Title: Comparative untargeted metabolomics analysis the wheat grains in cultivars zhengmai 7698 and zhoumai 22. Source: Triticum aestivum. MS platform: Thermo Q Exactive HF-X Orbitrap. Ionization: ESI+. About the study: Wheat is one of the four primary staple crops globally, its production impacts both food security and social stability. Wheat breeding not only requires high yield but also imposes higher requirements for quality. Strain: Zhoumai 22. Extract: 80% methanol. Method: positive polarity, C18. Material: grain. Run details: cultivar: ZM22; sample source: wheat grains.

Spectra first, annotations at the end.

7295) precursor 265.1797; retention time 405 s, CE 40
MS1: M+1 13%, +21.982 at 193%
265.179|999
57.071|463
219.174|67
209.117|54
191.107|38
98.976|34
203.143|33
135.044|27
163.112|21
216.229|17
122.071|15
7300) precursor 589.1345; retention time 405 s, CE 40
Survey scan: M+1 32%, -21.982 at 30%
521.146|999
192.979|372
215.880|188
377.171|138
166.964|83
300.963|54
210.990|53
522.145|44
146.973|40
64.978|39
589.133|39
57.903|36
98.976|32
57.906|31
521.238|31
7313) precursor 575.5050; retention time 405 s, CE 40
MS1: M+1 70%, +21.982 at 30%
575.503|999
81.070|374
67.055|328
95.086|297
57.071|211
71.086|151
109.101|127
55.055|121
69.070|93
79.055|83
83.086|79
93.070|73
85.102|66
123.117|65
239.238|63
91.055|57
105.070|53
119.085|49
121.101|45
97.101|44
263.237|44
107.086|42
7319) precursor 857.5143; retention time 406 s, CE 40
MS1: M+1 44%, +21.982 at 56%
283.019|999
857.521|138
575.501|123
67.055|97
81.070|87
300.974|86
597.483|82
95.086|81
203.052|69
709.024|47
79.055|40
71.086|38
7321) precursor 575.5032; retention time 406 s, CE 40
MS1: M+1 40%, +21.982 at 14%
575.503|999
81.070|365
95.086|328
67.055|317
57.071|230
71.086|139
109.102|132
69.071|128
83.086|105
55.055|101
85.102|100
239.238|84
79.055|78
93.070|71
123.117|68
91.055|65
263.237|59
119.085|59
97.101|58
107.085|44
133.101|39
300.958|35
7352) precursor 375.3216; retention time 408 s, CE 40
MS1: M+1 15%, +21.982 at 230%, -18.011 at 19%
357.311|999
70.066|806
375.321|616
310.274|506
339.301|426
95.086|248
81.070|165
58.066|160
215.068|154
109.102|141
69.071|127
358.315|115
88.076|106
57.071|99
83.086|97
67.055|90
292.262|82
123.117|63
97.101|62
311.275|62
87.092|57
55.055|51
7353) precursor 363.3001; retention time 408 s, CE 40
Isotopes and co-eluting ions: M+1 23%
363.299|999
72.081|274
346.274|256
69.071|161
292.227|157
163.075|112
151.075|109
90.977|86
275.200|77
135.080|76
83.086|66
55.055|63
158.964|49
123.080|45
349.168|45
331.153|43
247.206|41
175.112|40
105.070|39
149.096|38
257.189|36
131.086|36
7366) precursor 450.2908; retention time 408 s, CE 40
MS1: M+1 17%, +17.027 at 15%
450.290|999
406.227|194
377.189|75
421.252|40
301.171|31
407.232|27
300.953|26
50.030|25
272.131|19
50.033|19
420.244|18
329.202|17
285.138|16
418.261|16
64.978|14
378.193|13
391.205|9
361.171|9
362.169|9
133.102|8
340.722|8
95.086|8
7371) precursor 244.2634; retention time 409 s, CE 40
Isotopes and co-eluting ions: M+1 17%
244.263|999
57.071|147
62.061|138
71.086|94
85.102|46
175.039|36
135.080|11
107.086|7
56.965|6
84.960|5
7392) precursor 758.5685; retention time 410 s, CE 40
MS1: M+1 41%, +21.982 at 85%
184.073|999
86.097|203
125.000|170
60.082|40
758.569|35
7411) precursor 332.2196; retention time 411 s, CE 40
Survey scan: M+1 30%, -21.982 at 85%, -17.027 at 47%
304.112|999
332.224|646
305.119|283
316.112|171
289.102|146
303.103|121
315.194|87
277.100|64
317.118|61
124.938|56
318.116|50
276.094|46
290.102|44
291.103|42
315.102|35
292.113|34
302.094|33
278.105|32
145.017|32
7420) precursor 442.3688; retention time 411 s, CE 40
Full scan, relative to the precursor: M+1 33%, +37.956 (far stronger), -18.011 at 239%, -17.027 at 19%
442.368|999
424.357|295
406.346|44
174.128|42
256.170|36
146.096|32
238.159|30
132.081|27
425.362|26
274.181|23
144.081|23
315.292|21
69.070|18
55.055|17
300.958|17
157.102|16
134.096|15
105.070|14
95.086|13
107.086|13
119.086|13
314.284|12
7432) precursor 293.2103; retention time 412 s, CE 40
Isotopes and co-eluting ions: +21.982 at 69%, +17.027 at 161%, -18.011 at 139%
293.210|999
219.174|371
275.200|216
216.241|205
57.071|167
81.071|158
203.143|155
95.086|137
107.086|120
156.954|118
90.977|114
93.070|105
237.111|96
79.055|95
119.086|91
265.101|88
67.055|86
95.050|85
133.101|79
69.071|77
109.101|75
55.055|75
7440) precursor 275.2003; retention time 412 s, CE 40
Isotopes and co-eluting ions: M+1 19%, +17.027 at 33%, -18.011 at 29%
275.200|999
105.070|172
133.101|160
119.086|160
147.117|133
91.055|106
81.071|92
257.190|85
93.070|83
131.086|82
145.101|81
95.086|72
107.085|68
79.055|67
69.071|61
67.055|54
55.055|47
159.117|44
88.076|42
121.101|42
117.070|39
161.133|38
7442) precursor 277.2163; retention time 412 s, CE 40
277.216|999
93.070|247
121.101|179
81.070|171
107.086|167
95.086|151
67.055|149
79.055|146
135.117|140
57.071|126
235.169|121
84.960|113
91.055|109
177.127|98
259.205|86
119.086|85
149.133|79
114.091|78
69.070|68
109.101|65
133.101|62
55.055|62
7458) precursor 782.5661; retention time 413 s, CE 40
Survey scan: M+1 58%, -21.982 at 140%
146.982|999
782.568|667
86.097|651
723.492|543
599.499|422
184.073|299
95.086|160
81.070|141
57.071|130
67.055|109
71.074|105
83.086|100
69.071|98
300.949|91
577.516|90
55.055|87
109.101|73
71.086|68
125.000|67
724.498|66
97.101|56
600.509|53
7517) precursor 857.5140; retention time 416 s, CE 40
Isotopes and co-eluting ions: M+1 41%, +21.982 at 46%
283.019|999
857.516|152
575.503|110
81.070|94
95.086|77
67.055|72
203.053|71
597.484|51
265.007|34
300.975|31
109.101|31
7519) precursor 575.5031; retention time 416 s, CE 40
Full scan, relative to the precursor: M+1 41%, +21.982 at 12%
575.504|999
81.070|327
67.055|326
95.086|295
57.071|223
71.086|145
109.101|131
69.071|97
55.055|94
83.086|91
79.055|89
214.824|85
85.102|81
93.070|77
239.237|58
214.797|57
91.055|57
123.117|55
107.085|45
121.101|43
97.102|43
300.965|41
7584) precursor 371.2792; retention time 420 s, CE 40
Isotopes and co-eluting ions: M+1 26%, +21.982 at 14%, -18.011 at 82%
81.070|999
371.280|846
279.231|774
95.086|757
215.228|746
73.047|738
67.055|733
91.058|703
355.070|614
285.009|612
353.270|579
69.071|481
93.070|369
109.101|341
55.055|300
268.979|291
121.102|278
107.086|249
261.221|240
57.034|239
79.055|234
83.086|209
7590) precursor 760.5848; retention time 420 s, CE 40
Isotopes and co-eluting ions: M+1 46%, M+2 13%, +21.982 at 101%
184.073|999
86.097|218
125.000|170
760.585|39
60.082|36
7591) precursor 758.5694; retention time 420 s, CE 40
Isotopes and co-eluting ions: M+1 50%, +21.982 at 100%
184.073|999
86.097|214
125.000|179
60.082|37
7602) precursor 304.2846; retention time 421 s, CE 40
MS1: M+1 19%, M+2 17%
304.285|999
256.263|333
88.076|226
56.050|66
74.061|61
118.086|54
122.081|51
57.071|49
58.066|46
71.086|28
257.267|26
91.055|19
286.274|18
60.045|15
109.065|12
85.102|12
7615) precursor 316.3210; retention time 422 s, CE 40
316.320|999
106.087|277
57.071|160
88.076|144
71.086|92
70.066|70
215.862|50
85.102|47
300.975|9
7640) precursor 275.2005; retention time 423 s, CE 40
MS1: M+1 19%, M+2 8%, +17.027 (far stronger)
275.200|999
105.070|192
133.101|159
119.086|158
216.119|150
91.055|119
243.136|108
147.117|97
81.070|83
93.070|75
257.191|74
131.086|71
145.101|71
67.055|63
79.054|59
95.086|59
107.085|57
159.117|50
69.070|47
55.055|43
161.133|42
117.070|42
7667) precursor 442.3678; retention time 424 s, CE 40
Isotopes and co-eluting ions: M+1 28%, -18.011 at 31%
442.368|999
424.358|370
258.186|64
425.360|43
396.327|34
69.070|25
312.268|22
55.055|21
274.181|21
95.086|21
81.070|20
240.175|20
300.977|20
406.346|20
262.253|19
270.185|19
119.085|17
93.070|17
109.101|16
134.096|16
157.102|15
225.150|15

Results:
7295 (265.1797): Ion formula C16H25O3+; adduct and structure open.
Assigned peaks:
  57.071 = C4H9+
  135.044 = C8H7O2+ (loss of C8H18O)
  163.112 = C11H15O+ (loss of C5H10O2)
  191.107 = C12H15O2+ (loss of C4H10O)
  203.143 = C14H19O+ (loss of C2H6O2)
  209.117 = C12H17O3+ (loss of C4H8)
  219.174 = C15H23O+ (loss of CH2O2)
  265.179 = precursor
7300 (589.1345): Unassigned.
7313 (575.5050): Ion formula C37H67O4+; adduct and structure open. Class: Glycerolipids. Confidence 1.00.
Assigned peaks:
  55.055 = C4H7+
  57.071 = C4H9+
  67.055 = C5H7+
  69.070 = C5H9+
  71.086 = C5H11+
  79.055 = C6H7+
  81.070 = C6H9+
  83.086 = C6H11+
  85.102 = C6H13+
  91.055 = C7H7+
  93.070 = C7H9+
  95.086 = C7H11+
  97.101 = C7H13+
  105.070 = C8H9+
  107.086 = C8H11+
  109.101 = C8H13+
  119.085 = C9H11+
  121.101 = C9H13+
  123.117 = C9H15+
  239.238 = C16H31O+
  263.237 = C18H31O+
  575.503 = precursor
7319 (857.5143): Ion C43H79NaO13P+, likely [M+Na]+ of C43H79O13P; structure open. Class: Glycerophospholipids.
Assigned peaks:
  67.055 = C5H7+
  81.070 = C6H9+
  95.086 = C7H11+
  283.019 = C6H13NaO9P+
  300.974 = C8H7NaO9P+
  575.501 = C35H68NaO4+
  857.521 = precursor
7321 (575.5032): Ion C37H67O4+, likely [M+H-H2O]+ of C37H68O5; structure open. Class: Glycerolipids.
Assigned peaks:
  55.055 = C4H7+
  57.071 = C4H9+
  67.055 = C5H7+
  69.071 = C5H9+
  71.086 = C5H11+
  79.055 = C6H7+
  81.070 = C6H9+
  83.086 = C6H11+
  85.102 = C6H13+
  91.055 = C7H7+
  93.070 = C7H9+
  95.086 = C7H11+
  97.101 = C7H13+
  107.085 = C8H11+
  109.102 = C8H13+
  119.085 = C9H11+
  123.117 = C9H15+
  133.101 = C10H13+
  239.238 = C16H31O+
  263.237 = C18H31O+
  575.503 = precursor
7352 (375.3216): Tentative composition C20H43N2O4+. Confidence 0.74.
Assigned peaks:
  55.055 = C4H7+
  57.071 = C4H9+
  58.066 = C3H8N+
  67.055 = C5H7+
  69.071 = C5H9+
  70.066 = C4H8N+
  81.070 = C6H9+
  83.086 = C6H11+
  87.092 = C4H11N2+
  88.076 = C4H10NO+
  95.086 = C7H11+
  97.101 = C7H13+
  109.102 = C8H13+
  123.117 = C9H15+
  310.274 = C19H36NO2+ (loss of CH7NO2)
  339.301 = C20H39N2O2+ (loss of 2 H2O)
  357.311 = C20H41N2O3+ (loss of H2O)
  375.321 = precursor
7353 (363.3001): Not annotated.
7366 (450.2908): Ion formula C31H36N3+; adduct and structure open. Class: Benzene and substituted derivatives.
Assigned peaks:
  95.086 = C7H11+
  133.102 = C10H13+
  285.138 = C20H17N2+ (loss of C11H19N)
  301.171 = C21H21N2+ (loss of C10H15N)
  329.202 = C23H25N2+ (loss of C8H11N)
  406.227 = C28H28N3+ (loss of C3H8)
  420.244 = C29H30N3+ (loss of C2H6)
  421.252 = C29H31N3+•
  450.290 = precursor
7371 (244.2634): Ion formula C15H34NO+; adduct and structure open.
Assigned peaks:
  57.071 = C4H9+ (loss of C11H25NO)
  62.061 = C2H8NO+ (loss of C13H26)
  71.086 = C5H11+ (loss of C10H23NO)
  85.102 = C6H13+ (loss of C9H21NO)
  244.263 = precursor
7392 (758.5685): [M+H]+ of PC 34:2, C42H80NO8P (rule-based lipid annotation).
Assigned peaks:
  86.097 = C5H12N+
  125.000 = C2H6O4P+
  184.073 = C5H15NO4P+
  758.569 = precursor
7411 (332.2196): Unassigned.
7420 (442.3688): Ion formula C29H48NO2+; adduct and structure open.
Assigned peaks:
  55.055 = C4H7+
  69.070 = C5H9+
  95.086 = C7H11+
  105.070 = C8H9+
  107.086 = C8H11+
  119.086 = C9H11+
  132.081 = C9H10N+
  134.096 = C9H12N+
  144.081 = C10H10N+
  146.096 = C10H12N+
  157.102 = C12H13+
  174.128 = C12H16N+
  238.159 = C17H20N+
  256.170 = C17H22NO+ (loss of C12H26O)
  274.181 = C17H24NO2+ (loss of C12H24)
  314.284 = C22H36N+ (loss of C7H12O2)
  406.346 = C29H44N+ (loss of 2 H2O)
  424.357 = C29H46NO+ (loss of H2O)
  442.368 = precursor
7432 (293.2103): Ion formula C18H29O3+; adduct and structure open.
Assigned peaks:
  55.055 = C4H7+
  57.071 = C4H9+
  67.055 = C5H7+
  69.071 = C5H9+
  79.055 = C6H7+
  81.071 = C6H9+
  93.070 = C7H9+
  95.050 = C6H7O+ (loss of C12H22O2)
  95.086 = C7H11+ (loss of C11H18O3)
  107.086 = C8H11+ (loss of C10H18O3)
  109.101 = C8H13+ (loss of C10H16O3)
  119.086 = C9H11+ (loss of C9H18O3)
  133.101 = C10H13+ (loss of C8H16O3)
  203.143 = C14H19O+ (loss of C4H10O2)
  219.174 = C15H23O+ (loss of C3H6O2)
  275.200 = C18H27O2+ (loss of H2O)
  293.210 = precursor
7440 (275.2003): Formula only (level 4): ion C18H27O2+; adduct uncertain. May be an in-source fragment of 7432.
Assigned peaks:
  55.055 = C4H7+
  67.055 = C5H7+
  69.071 = C5H9+
  79.055 = C6H7+ (loss of C12H20O2)
  81.071 = C6H9+ (loss of C12H18O2)
  91.055 = C7H7+ (loss of C11H20O2)
  93.070 = C7H9+ (loss of C11H18O2)
  95.086 = C7H11+ (loss of C11H16O2)
  105.070 = C8H9+ (loss of C10H18O2)
  107.085 = C8H11+ (loss of C10H16O2)
  117.070 = C9H9+ (loss of C9H18O2)
  119.086 = C9H11+ (loss of C9H16O2)
  121.101 = C9H13+ (loss of C9H14O2)
  131.086 = C10H11+ (loss of C8H16O2)
  133.101 = C10H13+ (loss of C8H14O2)
  145.101 = C11H13+ (loss of C7H14O2)
  147.117 = C11H15+ (loss of C7H12O2)
  159.117 = C12H15+ (loss of C6H12O2)
  161.133 = C12H17+ (loss of C6H10O2)
  257.190 = C18H25O+ (loss of H2O)
  275.200 = precursor
7442 (277.2163): Ion formula C18H29O2+; adduct and structure open. Class: Fatty Acyls.
Assigned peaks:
  55.055 = C4H7+
  57.071 = C4H9+
  67.055 = C5H7+
  69.070 = C5H9+
  79.055 = C6H7+ (loss of C12H22O2)
  81.070 = C6H9+ (loss of C12H20O2)
  91.055 = C7H7+ (loss of C11H22O2)
  93.070 = C7H9+ (loss of C11H20O2)
  95.086 = C7H11+ (loss of C11H18O2)
  107.086 = C8H11+ (loss of C10H18O2)
  109.101 = C8H13+ (loss of C10H16O2)
  119.086 = C9H11+ (loss of C9H18O2)
  121.101 = C9H13+ (loss of C9H16O2)
  133.101 = C10H13+ (loss of C8H16O2)
  135.117 = C10H15+ (loss of C8H14O2)
  149.133 = C11H17+ (loss of C7H12O2)
  177.127 = C12H17O+ (loss of C6H12O)
  235.169 = C15H23O2+ (loss of C3H6)
  259.205 = C18H27O+ (loss of H2O)
  277.216 = precursor
7458 (782.5661): Tentative composition C42H82NNaO8P+. Class: Glycerophospholipids. Confidence 0.64.
Assigned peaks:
  55.055 = C4H7+
  57.071 = C4H9+
  67.055 = C5H7+
  69.071 = C5H9+
  71.086 = C5H11+
  81.070 = C6H9+
  83.086 = C6H11+
  86.097 = C5H12N+
  95.086 = C7H11+
  97.101 = C7H13+
  109.101 = C8H13+
  146.982 = C2H5NaO4P+
  577.516 = C35H70NaO4+
  600.509 = C33H72NNaO4P+ (loss of C9H10O4)
  723.492 = C39H73NaO8P+ (loss of C3H9N)
  782.568 = precursor
7517 (857.5140): Ion C43H79NaO13P+, likely [M+Na]+ of C43H79O13P; structure open. Class: Glycerophospholipids.
Assigned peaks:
  67.055 = C5H7+
  81.070 = C6H9+
  95.086 = C7H11+
  203.053 = C6H12NaO6+
  283.019 = C6H13NaO9P+
  857.516 = precursor
7519 (575.5031): Ion C37H67O4+, likely [M+H-H2O]+ of C37H68O5; structure open. Class: Glycerolipids. Confidence 0.93.
Assigned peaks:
  55.055 = C4H7+
  57.071 = C4H9+
  67.055 = C5H7+
  69.071 = C5H9+
  71.086 = C5H11+
  79.055 = C6H7+
  81.070 = C6H9+
  83.086 = C6H11+
  85.102 = C6H13+
  91.055 = C7H7+
  93.070 = C7H9+
  95.086 = C7H11+
  97.102 = C7H13+
  107.085 = C8H11+
  109.101 = C8H13+
  121.101 = C9H13+
  123.117 = C9H15+
  239.237 = C16H31O+
  575.504 = precursor
7584 (371.2792): Ion formula C21H39O5+; adduct and structure open.
Assigned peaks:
  55.055 = C4H7+
  57.034 = C3H5O+
  67.055 = C5H7+
  69.071 = C5H9+
  79.055 = C6H7+
  81.070 = C6H9+
  83.086 = C6H11+
  93.070 = C7H9+
  95.086 = C7H11+
  107.086 = C8H11+
  109.101 = C8H13+
  121.102 = C9H13+
  261.221 = C18H29O+ (loss of C3H10O4)
  279.231 = C18H31O2+ (loss of C3H8O3)
  353.270 = C21H37O4+ (loss of H2O)
  371.280 = precursor
7590 (760.5848): [M+H]+ of PC 34:1, C42H82NO8P (rule-based lipid annotation).
Assigned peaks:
  86.097 = C5H12N+
  125.000 = C2H6O4P+
  184.073 = C5H15NO4P+
  760.585 = precursor
7591 (758.5694): PC 34:2, C42H80NO8P, [M+H]+; phosphatidylcholine by its class-specific fragments.
Assigned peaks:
  86.097 = C5H12N+
  125.000 = C2H6O4P+
  184.073 = C5H15NO4P+
7602 (304.2846): Ion formula C17H38NO3+; adduct and structure open. Class: Organonitrogen compounds. Confidence 0.98.
Assigned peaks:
  56.050 = C3H6N+
  57.071 = C4H9+
  58.066 = C3H8N+
  60.045 = C2H6NO+
  71.086 = C5H11+
  74.061 = C3H8NO+
  88.076 = C4H10NO+
  91.055 = C7H7+
  118.086 = C5H12NO2+ (loss of C12H26O)
  122.081 = C4H12NO3+ (loss of C13H26)
  256.263 = C16H34NO+ (loss of CH4O2)
  286.274 = C17H36NO2+ (loss of H2O)
  304.285 = precursor
7615 (316.3210): Ion formula C19H42NO2+; adduct and structure open.
Assigned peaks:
  57.071 = C4H9+
  71.086 = C5H11+
  85.102 = C6H13+
  316.320 = precursor
7640 (275.2005): Ion formula C18H27O2+; adduct and structure open. Class: Fatty Acyls. Confidence 1.00.
Assigned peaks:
  55.055 = C4H7+
  67.055 = C5H7+
  69.070 = C5H9+
  79.054 = C6H7+ (loss of C12H20O2)
  81.070 = C6H9+ (loss of C12H18O2)
  91.055 = C7H7+ (loss of C11H20O2)
  93.070 = C7H9+ (loss of C11H18O2)
  95.086 = C7H11+ (loss of C11H16O2)
  105.070 = C8H9+ (loss of C10H18O2)
  107.085 = C8H11+ (loss of C10H16O2)
  117.070 = C9H9+ (loss of C9H18O2)
  119.086 = C9H11+ (loss of C9H16O2)
  131.086 = C10H11+ (loss of C8H16O2)
  133.101 = C10H13+ (loss of C8H14O2)
  145.101 = C11H13+ (loss of C7H14O2)
  147.117 = C11H15+ (loss of C7H12O2)
  159.117 = C12H15+ (loss of C6H12O2)
  161.133 = C12H17+ (loss of C6H10O2)
  257.191 = C18H25O+ (loss of H2O)
  275.200 = precursor
7667 (442.3678): Ion formula C29H48NO2+; adduct and structure open. Confidence 0.97.
Assigned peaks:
  55.055 = C4H7+
  69.070 = C5H9+
  81.070 = C6H9+
  93.070 = C7H9+
  95.086 = C7H11+
  109.101 = C8H13+
  119.085 = C9H11+
  134.096 = C9H12N+
  157.102 = C12H13+
  240.175 = C17H22N+
  258.186 = C17H24NO+ (loss of C12H24O)
  262.253 = C18H32N+ (loss of C11H16O2)
  270.185 = C18H24NO+ (loss of C11H24O)
  274.181 = C17H24NO2+ (loss of C12H24)
  396.327 = C27H42NO+ (loss of C2H6O)
  406.346 = C29H44N+ (loss of 2 H2O)
  424.358 = C29H46NO+ (loss of H2O)
  442.368 = precursor
